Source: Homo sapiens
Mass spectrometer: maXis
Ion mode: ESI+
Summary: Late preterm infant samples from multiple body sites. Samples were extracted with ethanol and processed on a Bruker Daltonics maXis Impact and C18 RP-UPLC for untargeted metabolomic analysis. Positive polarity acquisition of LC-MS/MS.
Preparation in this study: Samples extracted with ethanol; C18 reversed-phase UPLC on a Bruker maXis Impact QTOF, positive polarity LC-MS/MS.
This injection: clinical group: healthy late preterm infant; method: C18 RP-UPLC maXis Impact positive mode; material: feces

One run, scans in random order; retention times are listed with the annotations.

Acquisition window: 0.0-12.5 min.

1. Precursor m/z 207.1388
strong (>30%): 95.0873 97.0655 [C6H9O+ loss of C7H10O]
medium (5-30%): 79.0552 [C6H7+ loss of C7H12O2] 81.0711 [C6H9+ loss of C7H10O2] 98.0677 123.0812 [C8H11O+ loss of C5H8O] 141.0915 [C8H13O2+ loss of C5H6]
weak (<5%): 82.0756 93.0709 [C7H9+ loss of C6H10O2] 105.0719
2. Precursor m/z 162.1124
strong (>30%): 85.0284 [C4H5O2+ loss of C3H11NO] 102.0917 [C5H12NO+ loss of C2H4O2] 103.0394 [C4H7O3+ loss of C3H9N] 162.1124 [precursor]
medium (5-30%): 83.0502 [C5H7O+ loss of C2H9NO2] 95.0517 98.9745 105.0350 119.0218 131.0171
3. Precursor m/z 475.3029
strong (>30%): 251.0496 307.1128 [C16H20O4P+ loss of C12H24] 363.1758 [C20H28O4P+ loss of C8H16]
medium (5-30%): 252.0536 308.1169 364.1774 419.2408
weak (<5%): 147.1181 365.1816 420.2444
4. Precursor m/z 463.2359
strong (>30%): 107.0500 [C7H7O+] 131.0493 [C9H7O+] 173.0608 [C11H9O2+]
medium (5-30%): 133.0658 [C9H9O+] 147.0807 [C10H11O+] 187.1126 [C13H15O+] 189.1278 [C13H17O+] 283.1674 307.1710 349.1815 [C23H25O3+ loss of C2H10O5]
5. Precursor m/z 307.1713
strong (>30%): 107.0499 [C7H7O+] 131.0495 [C9H7O+ loss of C12H16O] 133.0656 [C9H9O+ loss of C12H14O]
medium (5-30%): 132.0533 147.0814 [C10H11O+ loss of C11H12O] 149.0965 [C10H13O+ loss of C11H10O] 159.0813 [C11H11O+ loss of C10H12O] 171.0823 [C12H11O+ loss of C9H12O] 173.0966 [C12H13O+ loss of C9H10O] 187.1098
6. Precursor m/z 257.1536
strong (>30%): 105.0340 [C7H5O+ loss of C10H16O] 163.0751 [C10H11O2+ loss of C7H10] 197.0118 215.0224
medium (5-30%): 85.0291 [C4H5O2+ loss of C13H16] 106.0374 144.1019 160.9913 162.1129 179.0014
7. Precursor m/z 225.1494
strong (>30%): 107.0864 [C8H11+ loss of C5H10O3] 109.1015 [C8H13+ loss of C5H8O3] 123.0812 [C8H11O+ loss of C5H10O2] 133.1017 [C10H13+ loss of C3H8O3] 151.1128 [C10H15O+ loss of C3H6O2]
medium (5-30%): 81.0715 [C6H9+ loss of C7H12O3] 95.0864 [C7H11+ loss of C6H10O3] 97.0669 99.0438 [C5H7O2+ loss of C8H14O] 105.0701 [C8H9+ loss of C5H12O3]
8. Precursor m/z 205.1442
strong (>30%): 97.0654 [C6H9O+ loss of C4H12O3]
medium (5-30%): 79.0558 [C6H7+ loss of C4H14O4] 81.0716 [C6H9+ loss of C4H12O4] 93.0716 [C7H9+ loss of C3H12O4] 95.0865 [C7H11+ loss of C3H10O4] 123.0811 [C8H11O+ loss of C2H10O3] 141.0922 [C8H13O2+ loss of C2H8O2]
weak (<5%): 96.0896 105.0345 105.0719

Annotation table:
1 (207.1388): Composition C13H19O2+; not identified further. It comes off at 3.10 min.
2 (162.1124): Composition C7H16NO3+; not identified further. It comes off at 0.26 min.
3 (475.3029): C28H44O4P+; most likely C28H43O4P as [M+H]+. No structure assigned. It comes off at 8.09 min.
Candidates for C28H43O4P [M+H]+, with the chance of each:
bis(2,4-ditert-butylphenyl) hydrogen phosphate, CC(C)(C)c1ccc(OP(=O)(O)Oc2ccc(C(C)(C)C)cc2C(C)(C)C)c(C(C)(C)C)c1: 0.30
bis(2,6-ditert-butylphenyl) hydrogen phosphate, CC(C)(C)c1cccc(C(C)(C)C)c1OP(=O)(O)Oc1c(C(C)(C)C)cccc1C(C)(C)C: 0.07
CC(C)(C)CC(C)(C)c1ccc(OP(=O)(O)Oc2ccc(C(C)(C)CC(C)(C)C)cc2)cc1: 0.04
bis(3,5-ditert-butylphenyl) hydrogen phosphate, CC(C)(C)c1cc(OP(=O)(O)Oc2cc(C(C)(C)C)cc(C(C)(C)C)c2)cc(C(C)(C)C)c1: 0.03
none of these: 0.56
4 (463.2359): Level 3: C25H34O8 | [M+H]+ | 2-[1,7-bis(4-hydroxyphenyl)heptan-3-yloxy]-6-(hydroxymethyl)oxane-3,4,5-triol or isomer | c1cc(O)ccc1CCCCC(CCc1ccc(O)cc1)OC1OC(CO)C(O)C(O)C1O. It comes off at 4.20 min.
5 (307.1713): Composition C21H23O2+; not identified further. It comes off at 4.08 min.
6 (257.1536): Composition C17H21O2+; not identified further. It comes off at 4.65 min.
7 (225.1494): Level 3: related to the [M+H-H2O]+ ion of 3-hydroxy-4-decenoic acid, CCCCCC=CC(O)CC(=O)O, with +C3H4O (+56.0262 Da). Ion formula C13H21O3+. The link is tentative. It comes off at 3.34 min.
8 (205.1442): C10H21O4+; most likely C10H20O4 as [M+H]+. No structure assigned. It comes off at 3.12 min.
